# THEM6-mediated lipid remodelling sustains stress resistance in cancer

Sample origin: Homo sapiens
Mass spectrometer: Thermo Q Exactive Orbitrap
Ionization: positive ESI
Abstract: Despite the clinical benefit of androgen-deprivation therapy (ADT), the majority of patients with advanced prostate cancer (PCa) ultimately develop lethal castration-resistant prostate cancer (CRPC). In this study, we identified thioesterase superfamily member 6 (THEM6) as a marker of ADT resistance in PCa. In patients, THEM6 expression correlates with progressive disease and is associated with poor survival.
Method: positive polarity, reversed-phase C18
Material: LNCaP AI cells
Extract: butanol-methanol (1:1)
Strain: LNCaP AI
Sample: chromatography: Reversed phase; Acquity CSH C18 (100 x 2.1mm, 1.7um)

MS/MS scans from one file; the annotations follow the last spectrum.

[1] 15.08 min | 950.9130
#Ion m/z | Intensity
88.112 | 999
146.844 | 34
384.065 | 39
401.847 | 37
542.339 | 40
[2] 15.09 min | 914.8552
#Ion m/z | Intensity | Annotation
71.086 | 836 | C5H11+
85.101 | 269 | C6H13+
285.354 | 240 | 
457.509 | 222 | 
518.224 | 252 | 
563.539 | 999 | C37H71O3+
615.572 | 476 | C41H75O3+
619.075 | 253 | 
632.689 | 264 | 
[3] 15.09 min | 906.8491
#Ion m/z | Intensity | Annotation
71.086 | 44 | C5H11+
88.112 | 999 | 
123.117 | 49 | C9H15+
276.788 | 55 | 
296.769 | 53 | 
345.207 | 50 | 
505.392 | 55 | 
540.150 | 60 | 
579.537 | 95 | C37H71O4+
605.552 | 345 | C39H73O4+
607.564 | 291 | C39H75O4+
728.006 | 50 | 
[4] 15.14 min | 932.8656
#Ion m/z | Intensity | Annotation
67.054 | 23 | 
69.070 | 28 | 
77.070 | 23 | 
81.070 | 42 | C6H9+
83.086 | 137 | C6H11+
85.101 | 29 | 
88.112 | 134 | 
95.086 | 147 | C7H11+
97.101 | 97 | C7H13+
109.101 | 99 | C8H13+
111.117 | 31 | 
121.101 | 39 | 
123.117 | 32 | 
135.117 | 33 | 
151.149 | 29 | 
265.254 | 36 | 
293.283 | 50 | C20H37O+
402.774 | 26 | 
549.488 | 101 | C35H65O4+
577.522 | 338 | C37H69O4+
603.536 | 41 | C39H71O4+
605.550 | 724 | C39H73O4+
631.566 | 453 | C41H75O4+
633.499 | 40 | 
633.581 | 999 | C41H77O4+
659.597 | 431 | C43H79O4+
687.624 | 92 | 
930.740 | 26 | 
[5] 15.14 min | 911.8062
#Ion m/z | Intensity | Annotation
252.021 | 32 | 
627.533 | 60 | C39H72NaO4+
911.805 | 999 | C57H108NaO6+ (precursor)
[6] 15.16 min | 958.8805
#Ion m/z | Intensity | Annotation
69.070 | 34 | 
81.070 | 40 | C6H9+
83.086 | 112 | C6H11+
88.112 | 142 | 
95.086 | 58 | C7H11+
97.101 | 36 | 
109.101 | 57 | C8H13+
121.101 | 57 | C9H13+
135.117 | 38 | 
183.131 | 29 | 
250.125 | 32 | 
265.254 | 49 | C18H33O+
310.362 | 32 | 
348.709 | 34 | 
385.741 | 35 | 
603.537 | 433 | C39H71O4+
605.549 | 44 | C39H73O4+
631.567 | 650 | C41H75O4+
633.578 | 60 | 
657.582 | 65 | C43H77O4+
659.597 | 999 | C43H79O4+
685.611 | 59 | C45H81O4+
951.658 | 36 | 
[7] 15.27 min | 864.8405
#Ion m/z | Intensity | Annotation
71.086 | 223 | C5H11+
83.086 | 165 | C6H11+
85.101 | 657 | C6H13+
98.932 | 146 | 
160.002 | 169 | 
466.062 | 173 | 
563.544 | 184 | 
591.569 | 999 | C39H75O3+
[8] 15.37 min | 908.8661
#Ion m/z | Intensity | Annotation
84.935 | 29 | 
88.112 | 214 | 
109.101 | 34 | 
228.837 | 35 | 
267.268 | 44 | C18H35O+
469.815 | 36 | 
607.566 | 999 | C39H75O4+
631.166 | 39 | 
635.599 | 85 | C41H79O4+
636.157 | 43 | 
649.279 | 41 | 
[9] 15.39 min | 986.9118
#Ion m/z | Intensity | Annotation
88.112 | 110 | 
362.949 | 64 | 
507.793 | 57 | 
511.157 | 72 | 
603.533 | 463 | C39H71O4+
631.570 | 75 | 
659.590 | 107 | 
687.627 | 999 | C45H83O4+
853.744 | 57 | 
[10] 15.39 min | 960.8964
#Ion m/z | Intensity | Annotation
88.112 | 140 | 
275.021 | 77 | 
275.878 | 85 | 
349.346 | 122 | C24H45O+
389.429 | 77 | 
468.464 | 79 | 
577.518 | 757 | C37H69O4+
605.552 | 148 | C39H73O4+
633.577 | 96 | 
659.589 | 155 | 
661.614 | 999 | C43H81O4+
687.629 | 540 | C45H83O4+
835.610 | 73 | 
870.626 | 78 | 
910.580 | 89 | 
939.477 | 87 | 
[11] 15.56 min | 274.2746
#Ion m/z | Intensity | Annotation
98.872 | 8 | 
230.248 | 7 | C14H32NO+ loss of C2H4O
256.263 | 11 | C16H34NO+ loss of H2O
274.274 | 999 | C16H36NO2+ (precursor)
[12] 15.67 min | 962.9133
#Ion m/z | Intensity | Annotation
114.101 | 198 | 
152.957 | 181 | 
167.147 | 199 | 
403.820 | 222 | 
451.297 | 193 | 
480.679 | 201 | 
515.677 | 191 | 
547.176 | 190 | 
577.518 | 999 | C37H69O4+
661.609 | 311 | 
663.627 | 930 | C43H83O4+
689.644 | 924 | C45H85O4+
692.356 | 229 | 
[13] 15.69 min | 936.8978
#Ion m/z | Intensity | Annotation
498.953 | 118 | 
551.503 | 486 | C35H67O4+
663.630 | 999 | C43H83O4+
804.693 | 132 | 
[14] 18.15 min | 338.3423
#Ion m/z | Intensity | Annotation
57.070 | 95 | C4H9+
68.948 | 60 | 
69.070 | 104 | C5H9+
71.086 | 79 | C5H11+
77.911 | 76 | 
81.070 | 132 | C6H9+
83.086 | 268 | C6H11+
95.085 | 92 | C7H11+
97.101 | 145 | C7H13+
111.117 | 120 | C8H15+
114.092 | 124 | C6H12NO+
123.116 | 84 | 
125.096 | 84 | C8H13O+
125.133 | 68 | C9H17+
135.118 | 138 | C10H15+
142.122 | 90 | C8H16NO+
149.132 | 91 | C11H17+
163.148 | 83 | C12H19+
303.304 | 155 | C22H39+ loss of H2O + NH3
321.315 | 343 | C22H41O+ loss of NH3
338.342 | 999 | C22H44NO+ (precursor)

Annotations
1 (950.9130): Ion formula C60H120NO6+; adduct and structure open. Likely class: Glycerolipids.
2 (914.8552): Likely formula C59H108O5 ([M+NH4]+, ion C59H112NO5+). Likely class: Glycerolipids.
3 (906.8491): Ion formula C57H112NO6+; adduct and structure open. Likely class: Glycerolipids.
4 (932.8656): Ion formula C59H114NO6+; adduct and structure open. Likely class: Glycerolipids.
5 (911.8062): Tentative composition C57H108NaO6+.
6 (958.8805): Ion formula C61H116NO6+; adduct and structure open. Likely class: Glycerolipids.
7 (864.8405): Likely formula C55H106O5 ([M+NH4]+, ion C55H110NO5+). Likely class: Glycerolipids.
8 (908.8661): Ion formula C57H114NO6+; adduct and structure open. Likely class: Glycerolipids.
9 (986.9118): Ion formula C63H120NO6+; adduct and structure open.
10 (960.8964): Ion formula C61H118NO6+; adduct and structure open. Likely class: Glycerolipids.
11 (274.2746): Ion formula C16H36NO2+; adduct and structure open.
12 (962.9133): triacylglycerol; TG 58:1; C61H116O6; [M+NH4]+.
13 (936.8978): Likely formula C59H114O6 ([M+NH4]+, ion C59H118NO6+).
14 (338.3423): Likely formula C22H43NO ([M+H]+, ion C22H44NO+). Likely class: Fatty Acyls.
